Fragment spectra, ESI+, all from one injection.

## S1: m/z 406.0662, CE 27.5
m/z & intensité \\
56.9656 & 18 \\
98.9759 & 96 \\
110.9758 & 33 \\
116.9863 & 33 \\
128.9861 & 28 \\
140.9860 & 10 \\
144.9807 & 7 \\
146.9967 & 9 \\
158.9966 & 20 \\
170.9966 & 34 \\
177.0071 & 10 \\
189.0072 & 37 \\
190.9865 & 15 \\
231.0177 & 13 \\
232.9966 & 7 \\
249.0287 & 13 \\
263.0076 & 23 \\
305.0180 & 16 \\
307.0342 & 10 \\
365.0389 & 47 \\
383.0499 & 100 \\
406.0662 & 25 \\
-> Not annotated.

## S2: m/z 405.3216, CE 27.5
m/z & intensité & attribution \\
55.0550 & 18 & C4H7+ \\
67.0551 & 75 & C5H7+ \\
69.0707 & 45 & C5H9+ \\
79.0549 & 43 & C6H7+ \\
81.0706 & 100 & C6H9+ \\
83.0863 & 21 & C6H11+ \\
91.0549 & 29 & C7H7+ \\
93.0704 & 50 & C7H9+ \\
95.0861 & 100 & C7H11+ \\
97.0655 & 23 & C6H9O+ \\
105.0703 & 25 & C8H9+ \\
107.0861 & 29 & C8H11+ \\
109.1016 & 41 & C8H13+ \\
119.0858 & 27 & C9H11+ \\
121.1014 & 56 & C9H13+ \\
133.1013 & 20 & C10H13+ \\
135.1169 & 32 & C10H15+ \\
147.1169 & 29 & C11H15+ \\
161.1324 & 18 & C12H17+ \\
315.2701 & 24 &  \\
333.2786 & 95 & C22H37O2+ loss of H8O4 \\
351.2888 & 53 &  \\
-> Likely formula C22H44O6 ([M+H]+, ion C22H45O6+). Likely class: Fatty Acyls. (p = 0.96).
Candidates for C22H44O6 [M+H]+, with the chance of each: 3,5,10,14,15-pentahydroxy-12,16-dimethylicosan-2-one, CCCCC(C)C(O)C(O)CC(C)CC(O)CCCCC(O)CC(O)C(C)=O: 11%; 9,10,12,13-tetrahydroxydocosanoic acid, CCCCCCCCCC(O)C(O)CC(O)C(O)CCCCCCCC(=O)O: 6%; CCCCCCCC(O)C(O)CCC(O)C(O)CCCCCCCCC(=O)O (in silico): 5%; none of these: 78%

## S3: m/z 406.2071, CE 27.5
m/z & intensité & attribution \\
69.0706 & 3 &  \\
70.0659 & 3 &  \\
71.0500 & 9 & C4H7O+ \\
72.0815 & 2 &  \\
79.0549 & 10 & C6H7+ \\
81.0703 & 3 &  \\
91.0547 & 6 & C7H7+ \\
93.0703 & 7 & C7H9+ \\
97.0652 & 3 &  \\
105.0701 & 8 & C8H9+ \\
107.0495 & 4 &  \\
107.0860 & 14 & C8H11+ \\
119.0859 & 3 &  \\
121.0654 & 10 & C8H9O+ \\
121.1016 & 8 & C9H13+ \\
131.0857 & 55 & C10H11+ \\
145.1013 & 17 & C11H13+ \\
149.0962 & 22 & C10H13O+ \\
153.0546 & 4 & C8H9O3+ \\
163.1115 & 8 & C11H15O+ \\
191.1069 & 18 & C12H15O2+ \\
209.1174 & 100 & C12H17O3+ \\
-> Likely formula C18H28O9 ([M+NH4]+, ion C18H32NO9+). Likely class: Fatty Acyls. (p = 0.98).
Candidates for C18H28O9 [M+NH4]+, with the chance of each: CC=CC(CC1C(=O)CCC1CC(=O)O)OC1OC(CO)C(O)C(O)C1O: 14%; beta-Glucopyranosyl-11-hydroxyjasmonic acid, CC(C=CCC1C(=O)CCC1CC(=O)O)OC1OC(CO)C(O)C(O)C1O: 14%; O=C(O)CC1CCC(=O)C1CCC=CCOC1OC(CO)C(O)C(O)C1O: 9%; O=C(O)CC1CCC(=O)C1CC=CCCOC1C(CO)OC(O)C(O)C1O: 5%; none of these: 58%

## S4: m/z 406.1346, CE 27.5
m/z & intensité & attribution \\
55.0187 & 11 & C3H3O+ \\
69.0343 & 35 & C4H5O+ \\
70.0659 & 20 &  \\
72.0816 & 18 &  \\
73.0293 & 12 & C3H5O2+ \\
81.0342 & 32 & C5H5O+ \\
84.0815 & 13 &  \\
85.0291 & 100 & C4H5O2+ \\
87.0082 & 32 & C3H3O3+ \\
97.0290 & 41 & C5H5O2+ \\
99.0443 & 14 & C5H7O2+ \\
105.0186 & 30 & C3H5O4+ \\
109.0288 & 93 & C6H5O2+ \\
127.0392 & 72 & C6H7O3+ \\
141.0547 & 42 & C7H9O3+ \\
145.0496 & 45 & C6H9O4+ \\
159.0288 & 23 & C6H7O5+ \\
165.0548 & 20 & C9H9O3+ \\
189.0390 & 14 & C7H9O6+ \\
207.0650 & 23 & C11H11O4+ \\
231.0467 & 13 &  \\
249.0770 & 18 & C13H13O5+ \\
-> Composition C16H24NO11+; not identified further. Likely class: Organooxygen compounds. (p = 0.99).

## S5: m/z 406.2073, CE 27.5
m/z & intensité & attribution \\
67.0551 & 6 & C5H7+ \\
71.0498 & 8 & C4H7O+ \\
79.0549 & 7 & C6H7+ \\
85.0291 & 10 & C4H5O2+ \\
85.0655 & 43 & C5H9O+ \\
91.0549 & 5 & C7H7+ \\
93.0704 & 8 & C7H9+ \\
105.0703 & 6 & C8H9+ \\
107.0859 & 12 & C8H11+ \\
111.0444 & 5 & C6H7O2+ \\
119.0860 & 7 & C9H11+ \\
121.0652 & 8 & C8H9O+ \\
121.1015 & 8 & C9H13+ \\
131.0857 & 38 & C10H11+ \\
145.1013 & 15 & C11H13+ \\
149.0962 & 27 & C10H13O+ \\
163.1121 & 11 & C11H15O+ \\
167.1071 & 14 & C10H15O2+ \\
191.1067 & 39 & C12H15O2+ \\
209.1173 & 74 & C12H17O3+ \\
227.1278 & 100 & C12H19O4+ \\
259.1117 & 9 &  \\
-> Neutral formula C18H28O9 ([M+NH4]+); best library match 12:4+3O fatty acyl hexoside, SMILES O=C(O)CC1CCC(=O)C1CC=CCCOC1OC(CO)C(O)C(O)C1O. Regioisomers cannot be ruled out by MS2. Belongs to Lipids and lipid-like molecules > Fatty Acyls.

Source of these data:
Organism listed for the study: Bassia scoparia
MS platform: Q Exactive
Study: Reference metabolome of Bassia scoparia, several tissues, redundant spectra removed
